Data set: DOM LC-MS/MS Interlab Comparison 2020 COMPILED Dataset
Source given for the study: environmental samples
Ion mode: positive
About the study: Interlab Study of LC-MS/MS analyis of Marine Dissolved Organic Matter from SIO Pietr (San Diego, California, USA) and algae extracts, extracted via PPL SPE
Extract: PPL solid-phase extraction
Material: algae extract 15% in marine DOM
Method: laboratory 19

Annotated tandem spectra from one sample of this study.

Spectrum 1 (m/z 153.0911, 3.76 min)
43.0178 21 C2H3O+
79.0542 19 C6H7+ loss of C3H6O2
81.0699 12 C6H9+ loss of C3H4O2
93.0699 79 C7H9+ loss of C2H4O2
95.0491 31 C6H7O+ loss of C3H6O
97.0647 9 C6H9O+ loss of C3H4O
107.0855 63 C8H11+ loss of CH2O2
109.0648 8 C7H9O+ loss of C2H4O
111.0440 11 C6H7O2+ loss of C3H6
111.0804 44 C7H11O+ loss of C2H2O
125.0597 15 C7H9O2+ loss of C2H4
125.0961 31 C8H13O+ loss of CO
135.0804 70 C9H11O+ loss of H2O
153.0910 100 C9H13O2+ (precursor)
Result: Composition C9H13O2+; not identified further. May be an in-source fragment.

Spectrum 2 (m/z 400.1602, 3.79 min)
202.0777 71
259.0964 28 C15H15O4+
273.1122 29 C16H17O4+
301.1072 30 C17H17O5+ loss of CH9NO4
305.1022 37 C16H17O6+ loss of C2H9NO3
319.1178 54 C17H19O6+ loss of CH7NO3
323.1127 31 C16H19O7+ loss of C2H7NO2
337.1284 52 C17H21O7+ loss of CH5NO2
347.1127 52 C18H19O7+ loss of 2 H2O + NH3
365.1232 100 C18H21O8+ loss of H2O + NH3
365.1598 35
382.1494 28 C18H24NO8+ loss of H2O
383.1339 69 C18H23O9+ loss of NH3
400.1596 40 C18H26NO9+ (precursor)
Result: Composition C18H26NO9+; not identified further.

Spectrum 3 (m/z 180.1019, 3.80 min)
107.0854 4 C8H11+ loss of C2H3NO2
120.0807 100 C8H10N+ loss of C2H4O2
121.0648 9 C8H9O+ loss of C2H5NO
135.0804 6 C9H11O+ loss of CH3NO
138.0549 6 C7H8NO2+ loss of C3H6
152.0706 8 C8H10NO2+ loss of C2H4
152.1070 4 C9H14NO+ loss of CO
162.0913 5 C10H12NO+ loss of H2O
163.0753 6 C10H11O2+ loss of NH3
180.1018 52 C10H14NO2+ (precursor)
Result: Composition C10H14NO2+; not identified further.

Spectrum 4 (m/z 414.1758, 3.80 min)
202.0777 68
287.1278 31 C17H19O4+
301.1069 39 C17H17O5+
315.1225 32 C18H19O5+ loss of CH9NO4
319.1180 32 C17H19O6+ loss of C2H9NO3
333.0969 33 C17H17O7+ loss of C2H11NO2
333.1333 57 C18H21O6+ loss of CH7NO3
351.1073 39 C17H19O8+ loss of C2H9NO
351.1440 46 C18H23O7+ loss of CH5NO2
361.1283 68 C19H21O7+ loss of 2 H2O + NH3
379.1025 59
379.1388 100 C19H23O8+ loss of H2O + NH3
397.1492 43 C19H25O9+ loss of NH3
414.1745 47 C19H28NO9+ (precursor)
Result: Composition C19H28NO9+; not identified further.

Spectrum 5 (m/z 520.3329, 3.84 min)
87.0440 11 C4H7O2+
89.0597 100 C4H9O2+ from *CCOCCO
133.0859 64 C6H13O3+ from *CCOCCOCCO
177.1121 17 C8H17O4+ from *CCOCCOCCOCCO
202.0777 17
503.3062 9 C22H47O12+ loss of NH3
Result: Putatively undecaethylene glycol (C22H46O12, [M+NH4]+): O(CCOCCO)CCOCCOCCOCCOCCOCCOCCOCCOCCO. Class: Organic oxygen compounds > Organooxygen compounds.

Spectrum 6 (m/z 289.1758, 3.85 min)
84.0444 26 C4H6NO+
86.0964 100 C5H12N+
144.0655 16 C6H10NO3+
146.1175 77 C7H16NO2+
202.0777 6
212.1281 11 C11H18NO3+ loss of C2H7NO2
272.1492 13 C13H22NO5+ loss of NH3
289.1758 10 C13H25N2O5+ (precursor)
Result: C13H25N2O5+; most likely C13H24N2O5 as [M+H]+. No structure assigned. Likely class: Carboxylic acids and derivatives.
Structure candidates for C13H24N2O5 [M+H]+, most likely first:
COC(=O)C(N)CCC(=O)NC(CC(C)C)C(=O)OC (in silico), p=0.13
other, p=0.87

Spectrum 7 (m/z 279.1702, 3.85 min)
72.0808 100 C4H10N+
86.0964 21 C5H12N+
120.0807 11 C8H10N+
151.0753 5 C9H11O2+
173.0960 4 C12H13O+
202.0777 10
219.1016 5 C13H15O3+ loss of C2H8N2
219.1379 12 C14H19O2+ loss of CH4N2O
234.1125 5 C13H16NO3+ loss of C2H7N
247.1328 15
247.1440 8 C14H19N2O2+ loss of CH4O
261.1121 4
261.1232 4
279.1701 34 C15H23N2O3+ (precursor)
Result: C15H23N2O3+; most likely C15H22N2O3 as [M+H]+. No structure assigned. Likely class: Carboxylic acids and derivatives.

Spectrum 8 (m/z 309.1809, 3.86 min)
86.0964 100 C5H12N+
136.0757 35 C8H10NO+
179.0703 41 C10H11O3+
192.1019 52 C11H14NO2+
196.0968 91 C10H14NO3+
202.0777 16
203.1066 14 C13H15O2+
245.1172 14 C15H17O3+ loss of CH8N2O
277.1184 30
277.1546 15 C15H21N2O3+ loss of CH4O
291.1230 17
291.1341 18
292.1181 20
309.1810 84 C16H25N2O4+ (precursor)
Result: C16H25N2O4+; most likely C16H24N2O4 as [M+H]+. No structure assigned. Likely class: Carboxylic acids and derivatives.
Structure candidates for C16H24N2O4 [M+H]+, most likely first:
COC(=O)C(Cc1ccc(O)cc1)NC(=O)C(N)CC(C)C, p=0.18
other, p=0.82
